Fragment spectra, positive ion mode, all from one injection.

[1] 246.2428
246.2431  100% C14H32NO2+ precursor
229.2391  11%
228.2312  8% C14H30NO+ (H2O lost)
180.9813  5%
Annotation: Ion formula C14H32NO2+; adduct and structure open. Estimated probability 0.99. It comes off at 4.6 min.

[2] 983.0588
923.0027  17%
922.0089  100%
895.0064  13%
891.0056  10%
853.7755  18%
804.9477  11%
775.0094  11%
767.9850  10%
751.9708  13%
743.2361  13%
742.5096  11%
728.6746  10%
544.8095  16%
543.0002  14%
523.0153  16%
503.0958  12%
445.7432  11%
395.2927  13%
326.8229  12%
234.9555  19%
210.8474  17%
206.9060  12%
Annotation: No confident match or formula. It comes off at 5.8 min.

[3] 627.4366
580.3533  2%
545.3351  2%
529.2719  2%
373.0703  2%
362.9265  2%
344.2282  4%
343.2229  15% C20H32NaO3+
328.2351  3%
327.2270  10%
326.2177  13%
325.2138  100% C20H30NaO2+
305.2469  2%
303.2297  3%
286.2219  2%
265.0240  2%
259.2368  2%
242.1614  3%
212.8502  2%
202.1689  2%
201.1618  2%
196.8585  2%
191.0480  2%
Annotation: Ion formula C40H60NaO4+; adduct and structure open. Estimated probability 0.98. It comes off at 7.8 min.

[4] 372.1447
372.1444  21% C21H26NOS2+ precursor
319.0755  1%
318.0807  6%
317.0856  12%
316.0814  100% C17H18NOS2+ (C4H8 lost)
262.0166  3%
261.0212  7%
260.0184  50% C13H10NOS2+
208.0216  1%
191.1411  3%
Annotation: C21H26NOS2+; most likely C21H25NOS2 as [M+H]+. No structure assigned. Estimated probability 0.93. It comes off at 8.6 min.
Candidates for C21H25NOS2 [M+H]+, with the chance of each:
  CC(C)(C)c1cc(Sc2nc3ccccc3s2)cc(C(C)(C)C)c1O (in silico) 0.19
  CC(C)(C)c1cc(Sc2nc3ccccc3s2)c(O)c(C(C)(C)C)c1 (in silico) 0.04
  none of these 0.77

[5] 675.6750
340.3482  3%
339.3450  25%
338.3412  100% C22H44NO+
337.2715  3%
322.3175  9%
321.3152  38% C22H41O+
304.3076  5%
303.3038  24% C22H39+
296.2935  2%
282.2784  4%
268.2646  4%
254.2465  3%
240.2308  4%
233.2262  2%
226.2177  4%
221.2240  2%
212.1996  3%
207.2101  2%
205.1937  2%
198.1850  3%
195.1734  2%
184.1694  3%
Annotation: Ion formula C44H87N2O2+; adduct and structure open. Class: Fatty Acyls. Estimated probability 1.00. It comes off at 9.3 min.

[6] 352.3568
352.3568  16% C23H46NO+ precursor
272.2849  2%
271.2823  19%
270.2788  100% C17H36NO+ (C6H10 lost)
199.9654  2%
Annotation: C23H46NO+; most likely C23H45NO as [M+H]+. No structure assigned. Estimated probability 0.91. It comes off at 9.3 min.
Candidates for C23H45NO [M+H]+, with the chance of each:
  N-cyclohexylheptadecanamide, CCCCCCCCCCCCCCCCC(=O)NC1CCCCC1 0.25
  CCCCCCCCCCCCCCCC(=O)N(C)C1CCCCC1 (in silico) 0.04
  none of these 0.71

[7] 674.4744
632.4191  9%
614.4383  9%
562.3348  16%
534.4741  12%
534.4547  9%
533.4545  37% C34H61O4+
507.1988  15%
506.1929  16%
505.2071  54%
504.2044  100%
448.1364  13%
299.2585  36% C18H35O3+
286.1478  10%
285.2428  16% C17H33O3+
284.1469  12%
258.1050  16%
239.0910  56% C12H15O5+
239.0270  9%
238.0741  9%
237.0750  18% C12H13O5+
221.0827  19% C15H11NO+•
191.1429  13% C13H19O+
Annotation: [M+H]+ of PE 31:2, C36H68NO8P (rule-based lipid annotation). It comes off at 9.5 min.

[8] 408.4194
408.4172  14% C27H54NO+ precursor
406.4051  2%
406.3443  2%
391.4328  2%
390.2274  2%
363.2145  2%
353.2378  1%
348.0910  2%
344.3481  2%
338.3772  2%
327.3463  17%
326.3408  100% C21H44NO+ (C6H10 lost)
288.1299  3%
285.2967  3%
284.2939  35% C18H38NO+
265.1731  1%
259.1610  2%
242.2785  2%
206.1063  4%
201.1618  1%
172.1846  2%
Annotation: C27H54NO+; most likely C27H53NO as [M+H]+. No structure assigned. Estimated probability 0.95. It comes off at 10.5 min.

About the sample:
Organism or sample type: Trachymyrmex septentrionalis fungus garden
Instrument: maXis
Extract: dichloromethane/methanol
Material: fungus garden
Method: C18 reversed phase, ESI, maXis Q-TOF
Project: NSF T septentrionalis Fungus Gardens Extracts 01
